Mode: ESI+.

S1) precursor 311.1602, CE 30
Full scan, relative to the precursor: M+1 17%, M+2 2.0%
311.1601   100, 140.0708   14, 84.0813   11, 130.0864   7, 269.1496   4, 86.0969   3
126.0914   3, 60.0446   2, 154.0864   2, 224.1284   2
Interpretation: C15H23N2O5+; most likely C15H22N2O5 as [M+H]+. No structure assigned. RT = 4.5 min.
Structure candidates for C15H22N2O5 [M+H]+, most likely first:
  COc1cn(CCCCC(NC(C)=O)C(=O)O)c(C)cc1=O (in silico) 0.07
  CCc1c(O)c(=O)ccn1CCCCC(NC(C)=O)C(=O)O (in silico) 0.03
  not listed 0.90
Fragment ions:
  311.1601 precursor
  269.1496 C13H21N2O4+ (loss of C2H2O)
  224.1284 C12H18NO3+ (loss of C3H5NO2)
  154.0864 C8H12NO2+ (loss of C7H11NO3)
  140.0708 C7H10NO2+ (loss of C8H13NO3)
  130.0864 C6H12NO2+ (loss of C9H11NO3)
  126.0914 C7H12NO+ (loss of C8H11NO4)
  86.0969 C5H12N+
  84.0813 C5H10N+
  60.0446 C2H6NO+

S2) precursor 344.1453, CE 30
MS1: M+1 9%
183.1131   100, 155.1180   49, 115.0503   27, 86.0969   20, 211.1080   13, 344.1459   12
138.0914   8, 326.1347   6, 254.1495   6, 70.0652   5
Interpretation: Ion formula C14H22N3O7+; adduct and structure open. Another ion of the same compound would help confirm this. RT = 4.5 min.
Fragment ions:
  344.1459 precursor
  326.1347 C14H20N3O6+ (loss of H2O)
  254.1495 C12H20N3O3+ (loss of C2H2O4)
  211.1080 C10H15N2O3+ (loss of C4H7NO4)
  183.1131 C9H15N2O2+ (loss of C5H7NO5)
  155.1180 C8H15N2O+ (loss of C6H7NO6)
  138.0914 C8H12NO+
  115.0503 C4H7N2O2+
  86.0969 C5H12N+
  70.0652 C4H8N+

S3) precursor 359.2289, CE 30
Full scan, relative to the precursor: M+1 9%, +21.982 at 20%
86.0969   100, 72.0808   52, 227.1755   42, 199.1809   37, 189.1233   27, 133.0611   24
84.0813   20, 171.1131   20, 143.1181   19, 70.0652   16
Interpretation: C16H31N4O5+; most likely C16H30N4O5 as [M+H]+. No structure assigned. RT = 4.5 min.
Fragment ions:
  227.1755 C12H23N2O2+ (loss of C4H8N2O3)
  199.1809 C11H23N2O+ (loss of C5H8N2O4)
  189.1233 C8H17N2O3+ (loss of C8H14N2O2)
  171.1131 C8H15N2O2+ (loss of C8H16N2O3)
  143.1181 C7H15N2O+
  133.0611 C4H9N2O3+
  86.0969 C5H12N+
  84.0813 C5H10N+
  72.0808 C4H10N+
  70.0652 C4H8N+

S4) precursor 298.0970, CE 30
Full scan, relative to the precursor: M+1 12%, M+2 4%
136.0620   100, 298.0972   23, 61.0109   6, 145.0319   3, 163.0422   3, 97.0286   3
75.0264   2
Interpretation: Neutral formula C11H15N5O3S ([M+H]+); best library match 5'-methylthioadenosine, SMILES O1C(CSC)C(O)C(O)C1n1cnc2c(N)ncnc21. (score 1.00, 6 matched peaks). RT = 4.5 min.
Fragment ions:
  298.0972 precursor
  163.0422 C6H11O3S+ (piece *C1OC(CSC)C(O)C1O)
  145.0319 C6H9O2S+ (loss of C5H7N5O)
  136.0620 C5H6N5+ protonated adenine
  97.0286 C5H5O2+
  75.0264 C3H7S+
  61.0109 C2H5S+

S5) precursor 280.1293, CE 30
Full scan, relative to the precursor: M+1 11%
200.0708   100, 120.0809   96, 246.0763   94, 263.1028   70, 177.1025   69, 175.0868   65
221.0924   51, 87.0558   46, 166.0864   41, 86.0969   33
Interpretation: [M+H]+ of asparaginyl-phenylalanine (C13H17N3O4); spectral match. NC(=O)CC(N)C(=O)NC(Cc1ccccc1)C(=O)O. RT = 4.5 min.
Fragment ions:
  263.1028 C13H15N2O4+ (loss of NH3)
  221.0924 C11H13N2O3+ (piece *C(N)C(=O)NC(Cc1ccccc1)C(=O)O)
  200.0708 C12H10NO2+ (loss of CH8N2O2)
  177.1025 C10H13N2O+ (loss of C3H5NO3)
  175.0868 C10H11N2O+ (loss of C3H7NO3)
  166.0864 C9H12NO2+ (piece *NC(Cc1ccccc1)C(=O)O)
  120.0809 C8H10N+ phenylalanine immonium
  87.0558 C3H7N2O+ (loss of C10H11NO3)
  86.0969 C5H12N+ (loss of C8H6N2O4)

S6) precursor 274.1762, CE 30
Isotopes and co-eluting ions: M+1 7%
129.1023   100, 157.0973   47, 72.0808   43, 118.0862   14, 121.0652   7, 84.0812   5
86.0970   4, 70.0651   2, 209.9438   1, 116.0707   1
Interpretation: C12H24N3O4+; most likely C12H23N3O4 as [M+H]+. No structure assigned. RT = 4.5 min.
Structure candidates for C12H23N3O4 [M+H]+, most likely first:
  Gly-Val-Val, CC(C)C(NC(=O)C(NC(=O)CN)C(C)C)C(=O)O 0.45
  Val-Gly-Val, CC(C)C(N)C(=O)NCC(=O)NC(C(=O)O)C(C)C 0.05
  not listed 0.50
Fragment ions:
  157.0973 C7H13N2O2+ (loss of C5H11NO2)
  129.1023 C6H13N2O+ (loss of C6H11NO3)
  121.0652 C8H9O+ (loss of C4H15N3O3)
  118.0862 C5H12NO2+ (loss of C7H12N2O2)
  86.0970 C5H12N+ (loss of C7H12N2O4)
  84.0812 C5H10N+ (loss of C7H14N2O4)
  72.0808 C4H10N+

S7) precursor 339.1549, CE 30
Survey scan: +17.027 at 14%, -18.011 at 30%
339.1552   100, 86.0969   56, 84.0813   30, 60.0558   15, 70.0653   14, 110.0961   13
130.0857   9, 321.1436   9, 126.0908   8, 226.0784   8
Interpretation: Ion formula probably C16H23N2O6+. Another ion of the same compound would help confirm this. RT = 4.5 min.
Fragment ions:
  339.1552 precursor
  130.0857 C6H12NO2+
  126.0908 C7H12NO+
  110.0961 C7H12N+
  86.0969 C5H12N+
  84.0813 C5H10N+
  70.0653 C4H8N+

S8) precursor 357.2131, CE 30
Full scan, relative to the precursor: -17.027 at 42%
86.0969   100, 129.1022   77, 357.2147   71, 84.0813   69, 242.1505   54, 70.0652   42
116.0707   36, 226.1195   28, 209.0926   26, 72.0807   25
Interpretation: C16H29N4O5+; most likely C16H28N4O5 as [M+H]+. No structure assigned. RT = 4.5 min.
Fragment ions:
  357.2147 precursor
  242.1505 C11H20N3O3+ (loss of C5H9NO2)
  226.1195 C10H16N3O3+ (loss of C6H13NO2)
  209.0926 C10H13N2O3+ (loss of C6H16N2O2)
  129.1022 C6H13N2O+
  116.0707 C5H10NO2+
  86.0969 C5H12N+
  84.0813 C5H10N+
  72.0807 C4H10N+
  70.0652 C4H8N+

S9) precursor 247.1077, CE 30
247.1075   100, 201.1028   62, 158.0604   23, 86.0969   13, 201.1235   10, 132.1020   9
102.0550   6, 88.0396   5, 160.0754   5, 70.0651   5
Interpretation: C13H15N2O3+; most likely C13H14N2O3 as [M+H]+. No structure assigned. RT = 4.6 min.
Structure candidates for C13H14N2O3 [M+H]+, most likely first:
  CC1NC(C(=O)O)CC12C(=O)Nc1ccccc12 (in silico) 0.13
  not listed 0.87
Fragment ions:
  247.1075 precursor
  201.1028 C12H13N2O+ (loss of CH2O2)
  160.0754 C10H10NO+ (loss of C3H5NO2)
  158.0604 C10H8NO+ (loss of C3H7NO2)
  102.0550 C4H8NO2+ (loss of C9H7NO)
  88.0396 C3H6NO2+ (loss of C10H9NO)
  70.0651 C4H8N+ (loss of C9H7NO3)

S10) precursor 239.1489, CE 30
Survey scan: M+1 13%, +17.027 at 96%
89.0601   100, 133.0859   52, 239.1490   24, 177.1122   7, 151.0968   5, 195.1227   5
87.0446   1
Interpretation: Ion formula C10H23O6+; adduct and structure open. Class: Organooxygen compounds. RT = 4.6 min.
Fragment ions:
  239.1490 precursor
  195.1227 C8H19O5+ (loss of C2H4O)
  177.1122 C8H17O4+ (loss of C2H6O2)
  151.0968 C6H15O4+ (loss of C4H8O2)
  133.0859 C6H13O3+ (loss of C4H10O3)
  89.0601 C4H9O2+ (loss of C6H14O4)

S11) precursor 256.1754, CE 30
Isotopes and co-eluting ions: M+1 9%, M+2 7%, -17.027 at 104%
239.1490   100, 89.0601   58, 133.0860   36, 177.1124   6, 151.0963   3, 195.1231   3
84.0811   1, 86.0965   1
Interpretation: Best structure, with high confidence: pentaethylene glycol, OCCOCCOCCOCCOCCO (C10H22O6, [M+NH4]+). RT = 4.6 min.
Structure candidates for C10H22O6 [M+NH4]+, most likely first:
  pentaethylene glycol, OCCOCCOCCOCCOCCO 0.91
  not listed 0.09
Fragment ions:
  239.1490 C10H23O6+ (loss of NH3)
  177.1124 C8H17O4+ (piece *CCOCCOCCOCCO)
  133.0860 C6H13O3+ (piece *CCOCCOCCO)
  89.0601 C4H9O2+ (piece *CCOCCO)

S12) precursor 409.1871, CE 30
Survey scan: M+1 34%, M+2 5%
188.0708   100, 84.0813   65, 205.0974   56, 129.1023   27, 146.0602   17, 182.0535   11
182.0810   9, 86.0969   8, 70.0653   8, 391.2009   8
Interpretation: Ion formula C22H25N4O4+; adduct and structure open. RT = 4.6 min.
Fragment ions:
  205.0974 C11H13N2O2+
  188.0708 C11H10NO2+
  182.0810 C9H12NO3+
  146.0602 C9H8NO+
  129.1023 C6H13N2O+
  86.0969 C5H12N+
  84.0813 C5H10N+
  70.0653 C4H8N+

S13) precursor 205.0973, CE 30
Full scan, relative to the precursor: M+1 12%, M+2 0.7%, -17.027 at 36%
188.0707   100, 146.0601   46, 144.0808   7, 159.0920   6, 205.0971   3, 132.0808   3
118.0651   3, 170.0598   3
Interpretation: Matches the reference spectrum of Tryptophan. Formula C11H12N2O2, ion [M+H]+, structure C(N)(Cc1c[nH]c2ccccc12)C(=O)O. Alternative with the same formula: O=C(O)CNCc1c[nH]c2ccccc12. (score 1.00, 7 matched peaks). RT = 4.6 min.
Fragment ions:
  205.0971 precursor
  188.0707 C11H10NO2+ (loss of NH3)
  170.0598 C11H8NO+ (loss of H2O + NH3)
  159.0920 C10H11N2+ (loss of CH2O2)
  146.0601 C9H8NO+ (loss of C2H5NO)
  144.0808 C10H10N+ (loss of CH3NO2)
  132.0808 C9H10N+ (loss of C2H3NO2)
  118.0651 C8H8N+ (loss of C3H5NO2)

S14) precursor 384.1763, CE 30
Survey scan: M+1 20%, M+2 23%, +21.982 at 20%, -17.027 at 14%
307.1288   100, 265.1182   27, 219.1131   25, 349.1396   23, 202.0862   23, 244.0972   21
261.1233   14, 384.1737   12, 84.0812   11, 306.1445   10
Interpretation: Ion formula C17H26N3O7+; adduct and structure open. RT = 4.6 min.
Fragment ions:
  384.1737 precursor
  349.1396 C17H21N2O6+ (loss of H2O + NH3)
  307.1288 C15H19N2O5+ (loss of C2H7NO2)
  306.1445 C15H20N3O4+ (loss of C2H6O3)
  265.1182 C13H17N2O4+ (loss of C4H9NO3)
  261.1233 C14H17N2O3+ (loss of C3H9NO4)
  244.0972 C14H14NO3+ (loss of C3H12N2O4)
  219.1131 C12H15N2O2+ (loss of C5H11NO5)
  202.0862 C12H12NO2+ (loss of C5H14N2O5)
  84.0812 C5H10N+

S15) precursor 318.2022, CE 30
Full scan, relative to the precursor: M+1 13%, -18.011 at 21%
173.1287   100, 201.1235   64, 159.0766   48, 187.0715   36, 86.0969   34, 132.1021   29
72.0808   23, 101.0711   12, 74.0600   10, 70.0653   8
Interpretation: C14H28N3O5+; most likely C14H27N3O5 as [M+H]+. No structure assigned. Class: Polypeptides. RT = 4.6 min.
Structure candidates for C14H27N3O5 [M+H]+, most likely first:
  Thr-Val-Val, CC(C)C(NC(=O)C(NC(=O)C(N)C(C)O)C(C)C)C(=O)O 0.15
  Ser-Leu-Val, CC(C)CC(NC(=O)C(N)CO)C(=O)NC(C(=O)O)C(C)C 0.03
  not listed 0.82
Fragment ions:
  201.1235 C9H17N2O3+ (loss of C5H11NO2)
  187.0715 C7H11N2O4+ (loss of C7H17NO)
  173.1287 C8H17N2O2+ (loss of C6H11NO3)
  159.0766 C6H11N2O3+ (loss of C8H17NO2)
  132.1021 C6H14NO2+ (loss of C8H14N2O3)
  101.0711 C4H9N2O+
  86.0969 C5H12N+
  74.0600 C3H8NO+
  72.0808 C4H10N+
  70.0653 C4H8N+

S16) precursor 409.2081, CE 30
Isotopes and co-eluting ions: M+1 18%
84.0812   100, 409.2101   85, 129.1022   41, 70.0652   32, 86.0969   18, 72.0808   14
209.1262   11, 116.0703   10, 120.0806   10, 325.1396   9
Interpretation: C19H29N4O6+; most likely C19H28N4O6 as [M+H]+. No structure assigned. RT = 4.6 min.
Structure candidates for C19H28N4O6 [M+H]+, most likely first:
  Lys-Asp-Phe, NCCCCC(N)C(=O)NC(CC(=O)O)C(=O)NC(Cc1ccccc1)C(=O)O 0.21
  not listed 0.79
Fragment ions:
  409.2101 precursor
  325.1396 C15H21N2O6+ (loss of C4H8N2)
  129.1022 C6H13N2O+
  120.0806 C8H10N+
  116.0703 C5H10NO2+
  86.0969 C5H12N+
  84.0812 C5H10N+
  72.0808 C4H10N+
  70.0652 C4H8N+

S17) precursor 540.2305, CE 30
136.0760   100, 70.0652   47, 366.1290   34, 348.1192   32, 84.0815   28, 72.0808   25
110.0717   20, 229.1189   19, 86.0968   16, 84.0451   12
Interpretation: C23H34N5O10+; most likely C23H33N5O10 as [M+H]+. No structure assigned. RT = 4.7 min.
Fragment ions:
  366.1290 C16H20N3O7+ (loss of C7H14N2O3)
  348.1192 C16H18N3O6+ (loss of C7H16N2O4)
  229.1189 C10H17N2O4+
  136.0760 C8H10NO+
  110.0717 C5H8N3+
  86.0968 C5H12N+
  84.0815 C5H10N+
  84.0451 C4H6NO+
  72.0808 C4H10N+
  70.0652 C4H8N+

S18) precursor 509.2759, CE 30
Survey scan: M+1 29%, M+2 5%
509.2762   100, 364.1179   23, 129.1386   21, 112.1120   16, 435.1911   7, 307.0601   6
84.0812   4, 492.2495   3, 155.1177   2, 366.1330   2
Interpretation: C28H37N4O5+; most likely C28H36N4O5 as [M+H]+. No structure assigned. RT = 4.7 min.
Fragment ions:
  509.2762 precursor
  492.2495 C28H34N3O5+ (loss of NH3)
  435.1911 C25H27N2O5+ (loss of C3H10N2)
  366.1330 C21H20NO5+ (loss of C7H17N3)
  364.1179 C21H18NO5+ (loss of C7H19N3)
  307.0601 C18H11O5+
  155.1177 C8H15N2O+
  129.1386 C7H17N2+
  112.1120 C7H14N+
  84.0812 C5H10N+

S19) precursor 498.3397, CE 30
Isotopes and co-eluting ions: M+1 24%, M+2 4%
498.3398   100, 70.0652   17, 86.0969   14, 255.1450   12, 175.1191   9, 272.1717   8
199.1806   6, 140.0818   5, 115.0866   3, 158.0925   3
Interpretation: C23H44N7O5+; most likely C23H43N7O5 as [M+H]+. No structure assigned. Class: Polypeptides. RT = 4.7 min.
Structure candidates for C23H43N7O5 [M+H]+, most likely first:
  CCC(C)C(N)C(=O)NC(C(=O)N1CCCC1C(=O)NC(CCCNC(=N)N)C(=O)O)C(C)CC (in silico) 0.06
  CCC(C)C(NC(=O)C(N)CC(C)C)C(=O)N1CCCC1C(=O)NC(CCCNC(=N)N)C(=O)O (in silico) 0.04
  CCC(C)C(N)C(=O)NC(CC(C)C)C(=O)N1CCCC1C(=O)NC(CCCNC(=N)N)C(=O)O (in silico) 0.04
  not listed 0.86
Fragment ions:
  498.3398 precursor
  272.1717 C11H22N5O3+
  255.1450 C11H19N4O3+
  199.1806 C11H23N2O+
  175.1191 C6H15N4O2+
  158.0925 C6H12N3O2+
  140.0818 C6H10N3O+
  115.0866 C5H11N2O+
  86.0969 C5H12N+
  70.0652 C4H8N+

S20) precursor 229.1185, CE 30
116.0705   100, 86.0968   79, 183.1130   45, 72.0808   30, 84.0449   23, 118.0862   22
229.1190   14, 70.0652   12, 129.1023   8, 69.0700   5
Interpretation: Ion formula C10H17N2O4+; adduct and structure open. Possibly formed in the source. RT = 4.7 min.
Fragment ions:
  229.1190 precursor
  183.1130 C9H15N2O2+ (loss of CH2O2)
  129.1023 C6H13N2O+ (loss of C4H4O3)
  118.0862 C5H12NO2+ (loss of C5H5NO2)
  116.0705 C5H10NO2+ (loss of C5H7NO2)
  86.0968 C5H12N+ (loss of C5H5NO4)
  84.0449 C4H6NO+ (loss of C6H11NO3)
  72.0808 C4H10N+ (loss of C6H7NO4)
  70.0652 C4H8N+ (loss of C6H9NO4)
  69.0700 C5H9+ (loss of C5H8N2O4)

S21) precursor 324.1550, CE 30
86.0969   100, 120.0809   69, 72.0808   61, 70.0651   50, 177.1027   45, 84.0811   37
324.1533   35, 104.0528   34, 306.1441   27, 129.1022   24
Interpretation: C15H22N3O5+; most likely C15H21N3O5 as [M+H]+. No structure assigned. RT = 4.7 min.
Fragment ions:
  324.1533 precursor
  306.1441 C15H20N3O4+ (loss of H2O)
  177.1027 C10H13N2O+ (loss of C5H9NO4)
  129.1022 C6H13N2O+ (loss of C9H9NO4)
  120.0809 C8H10N+
  86.0969 C5H12N+
  84.0811 C5H10N+
  72.0808 C4H10N+
  70.0651 C4H8N+

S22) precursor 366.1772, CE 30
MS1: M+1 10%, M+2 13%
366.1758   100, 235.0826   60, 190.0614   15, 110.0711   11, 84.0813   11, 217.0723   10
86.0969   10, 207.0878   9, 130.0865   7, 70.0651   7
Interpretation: Ion formula C16H24N5O5+; adduct and structure open. RT = 4.7 min.
Structure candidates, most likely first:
  CCC(C)C(NC(=O)C(Cc1cnc[nH]1)NC(=O)C(N)CC(=O)O)C(=O)O as [M+H-H2O]+ 0.05
  C=C(NC=O)C(=O)NC(Cc1cnc[nH]1)C(=O)NC(CC(C)C)C(=O)O as [M+H]+ (in silico) 0.05
  not listed 0.90
Fragment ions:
  366.1758 precursor
  235.0826 C10H11N4O3+ (loss of C6H13NO2)
  217.0723 C10H9N4O2+ (loss of C6H15NO3)
  207.0878 C9H11N4O2+ (loss of C7H13NO3)
  190.0614 C9H8N3O2+ (loss of C7H16N2O3)
  130.0865 C6H12NO2+
  110.0711 C5H8N3+
  86.0969 C5H12N+
  84.0813 C5H10N+
  70.0651 C4H8N+

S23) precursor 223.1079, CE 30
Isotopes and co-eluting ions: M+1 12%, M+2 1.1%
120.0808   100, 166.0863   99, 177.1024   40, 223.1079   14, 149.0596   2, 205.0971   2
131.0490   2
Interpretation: [M+H]+ of Glycyl-L-phenylalanine (C11H14N2O3); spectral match. NCC(=O)NC(Cc1ccccc1)C(=O)O. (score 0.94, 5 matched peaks). RT = 4.7 min.
Fragment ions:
  223.1079 precursor
  205.0971 C11H13N2O2+ (loss of H2O)
  177.1024 C10H13N2O+ (loss of CH2O2)
  166.0863 C9H12NO2+ (piece *NC(Cc1ccccc1)C(=O)O)
  149.0596 C9H9O2+ (piece *C(Cc1ccccc1)C(=O)O)
  131.0490 C9H7O+ (loss of C2H8N2O2)
  120.0808 C8H10N+ phenylalanine immonium

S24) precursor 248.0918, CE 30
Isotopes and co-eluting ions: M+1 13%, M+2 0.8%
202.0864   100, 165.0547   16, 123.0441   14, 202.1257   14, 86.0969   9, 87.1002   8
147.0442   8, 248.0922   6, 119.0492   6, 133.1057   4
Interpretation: Ion formula C13H14NO4+; adduct and structure open. Class: Carboxylic acids and derivatives. Possibly formed in the source. RT = 4.7 min.
Fragment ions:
  248.0922 precursor
  202.0864 C12H12NO2+ (loss of CH2O2)
  165.0547 C9H9O3+ (loss of C4H5NO)
  147.0442 C9H7O2+ (loss of C4H7NO2)
  123.0441 C7H7O2+ (loss of C6H7NO2)
  119.0492 C8H7O+ (loss of C5H7NO3)

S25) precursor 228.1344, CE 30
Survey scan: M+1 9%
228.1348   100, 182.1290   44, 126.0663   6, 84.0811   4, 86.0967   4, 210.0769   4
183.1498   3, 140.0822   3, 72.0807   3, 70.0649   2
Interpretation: C10H18N3O3+; most likely C10H17N3O3 as [M+H]+. No structure assigned. Class: Carboxylic acids and derivatives. RT = 4.8 min.
Fragment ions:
  228.1348 precursor
  182.1290 C9H16N3O+ (loss of CH2O2)
  140.0822 C6H10N3O+ (loss of C4H8O2)
  126.0663 C5H8N3O+ (loss of C5H10O2)
  86.0967 C5H12N+ (loss of C5H6N2O3)
  84.0811 C5H10N+ (loss of C5H8N2O3)
  72.0807 C4H10N+ (loss of C6H8N2O3)
  70.0649 C4H8N+ (loss of C6H10N2O3)

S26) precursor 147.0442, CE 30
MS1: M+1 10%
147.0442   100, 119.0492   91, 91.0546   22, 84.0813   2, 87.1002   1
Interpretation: Ion formula C9H7O2+; adduct and structure open. RT = 4.8 min.
Fragment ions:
  147.0442 precursor
  119.0492 C8H7O+ (loss of CO)
  91.0546 C7H7+ (loss of C2O2)

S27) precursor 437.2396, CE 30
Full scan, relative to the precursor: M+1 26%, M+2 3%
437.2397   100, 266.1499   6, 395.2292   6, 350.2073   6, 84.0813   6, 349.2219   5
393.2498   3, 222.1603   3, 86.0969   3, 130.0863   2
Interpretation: Ion formula C21H33N4O6+; adduct and structure open. RT = 4.8 min.
Fragment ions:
  437.2397 precursor
  395.2292 C19H31N4O5+ (loss of C2H2O)
  393.2498 C20H33N4O4+ (loss of CO2)
  350.2073 C18H28N3O4+ (loss of C3H5NO2)
  266.1499 C13H20N3O3+ (loss of C8H13NO3)
  222.1603 C12H20N3O+
  130.0863 C6H12NO2+
  86.0969 C5H12N+
  84.0813 C5H10N+

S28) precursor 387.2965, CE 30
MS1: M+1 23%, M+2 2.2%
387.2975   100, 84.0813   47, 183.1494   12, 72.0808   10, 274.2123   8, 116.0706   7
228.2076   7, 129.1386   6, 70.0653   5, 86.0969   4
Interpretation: C19H39N4O4+; most likely C19H38N4O4 as [M+H]+. No structure assigned. RT = 4.8 min.
Fragment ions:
  387.2975 precursor
  274.2123 C13H28N3O3+ (loss of C6H11NO)
  228.2076 C12H26N3O+ (loss of C7H13NO3)
  183.1494 C10H19N2O+
  129.1386 C7H17N2+
  116.0706 C5H10NO2+
  86.0969 C5H12N+
  84.0813 C5H10N+
  72.0808 C4H10N+
  70.0653 C4H8N+

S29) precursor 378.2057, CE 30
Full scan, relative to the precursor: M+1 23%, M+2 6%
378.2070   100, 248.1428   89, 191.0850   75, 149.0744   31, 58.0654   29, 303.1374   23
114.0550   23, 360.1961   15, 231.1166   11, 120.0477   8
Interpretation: C16H32N3O5S+; most likely C16H31N3O5S as [M+H]+. No structure assigned. RT = 4.8 min.
Fragment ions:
  378.2070 precursor
  360.1961 C16H30N3O4S+ (loss of H2O)
  303.1374 C13H23N2O4S+ (loss of C3H9NO)
  248.1428 C10H22N3O2S+ (loss of C6H10O3)
  231.1166 C10H19N2O2S+ (loss of C6H13NO3)
  149.0744 C5H13N2OS+
  120.0477 C4H10NOS+
  114.0550 C5H8NO2+
  58.0654 C3H8N+

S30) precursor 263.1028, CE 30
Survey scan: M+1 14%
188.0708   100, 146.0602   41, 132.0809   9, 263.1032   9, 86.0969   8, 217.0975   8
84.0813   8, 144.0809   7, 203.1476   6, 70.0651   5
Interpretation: Ion formula C13H15N2O4+; adduct and structure open. RT = 4.8 min.
Fragment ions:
  263.1032 precursor
  217.0975 C12H13N2O2+ (loss of CH2O2)
  188.0708 C11H10NO2+ (loss of C2H5NO2)
  146.0602 C9H8NO+ (loss of C4H7NO3)
  144.0809 C10H10N+ (loss of C3H5NO4)
  132.0809 C9H10N+ (loss of C4H5NO4)
  84.0813 C5H10N+ (loss of C8H5NO4)
  70.0651 C4H8N+ (loss of C9H7NO4)

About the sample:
Instrument: Thermo Q Exactive Orbitrap
This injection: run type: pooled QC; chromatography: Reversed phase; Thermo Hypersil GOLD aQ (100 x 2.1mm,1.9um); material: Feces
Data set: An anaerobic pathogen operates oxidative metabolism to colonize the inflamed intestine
